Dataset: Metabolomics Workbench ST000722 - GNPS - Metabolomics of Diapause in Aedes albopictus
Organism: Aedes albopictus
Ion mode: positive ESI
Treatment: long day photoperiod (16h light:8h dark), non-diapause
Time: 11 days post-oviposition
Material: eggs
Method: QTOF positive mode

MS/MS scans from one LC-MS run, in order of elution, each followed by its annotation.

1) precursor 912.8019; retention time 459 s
137.0597:2351 <C8H9O2+>
723.7048:3354 <C50H91O2+ (loss of C8H15NO4)>
741.7024:730
759.7374:632 <C54H95O+ (loss of C4H11NO5)>
841.7242:760 <C54H97O6+ (loss of C4H9N)>
841.7708:682
859.7500:2114 <C58H99O4+ (loss of 2 H2O + NH3)>
877.7697:800
895.7744:8569 <C58H103O6+ (loss of NH3)>
912.8025:10000 <C58H106NO6+ (precursor)>
Call: Ion formula C58H106NO6+; adduct and structure open. Confidence 0.94.

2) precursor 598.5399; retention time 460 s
299.2583:1848 <C18H35O3+>
311.2576:3818 <C19H35O3+>
327.2898:4050 <C20H39O3+>
339.2888:2128 <C21H39O3+>
563.5034:10000 <C36H67O4+ (loss of H2O + NH3)>
581.5119:988 <C36H69O5+ (loss of NH3)>
598.5403:4856 <C36H72NO5+ (precursor)>
Call: Level 3: DG 33:1 | C36H68O5 | [M+NH4]+.

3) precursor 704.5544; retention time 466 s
184.0735:762 <C5H15NO4P+>
307.3017:121
313.2726:1677 <C19H37O3+>
392.2934:1047 <C20H43NO4P+>
563.5389:5645 <C37H71O3+ (loss of C2H8NO4P)>
704.5621:10000 <C39H79NO7P+ (precursor)>
Call: Ion formula C39H79NO7P+; adduct and structure open. Likely class: Glycerophospholipids. Confidence 0.99.

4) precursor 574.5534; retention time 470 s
206.1906:4219 <C14H24N+>
234.2218:4702 <C16H28N+>
279.1588:400
544.5477:254
556.5452:7998 <C38H70NO+ (loss of H2O)>
574.5567:10000 <C38H72NO2+ (precursor)>
Call: Ion formula C38H72NO2+; adduct and structure open. Confidence 0.99.

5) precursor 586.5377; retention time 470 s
257.2459:212
313.2750:9233 <C19H37O3+>
551.5048:10000 <C35H67O4+ (loss of H2O + NH3)>
569.5153:934 <C35H69O5+ (loss of NH3)>
586.5432:5103 <C35H72NO5+ (precursor)>
Call: Head-group and chain ions give diacylglycerol: DG 16:0_16:0, C35H68O5, [M+NH4]+.
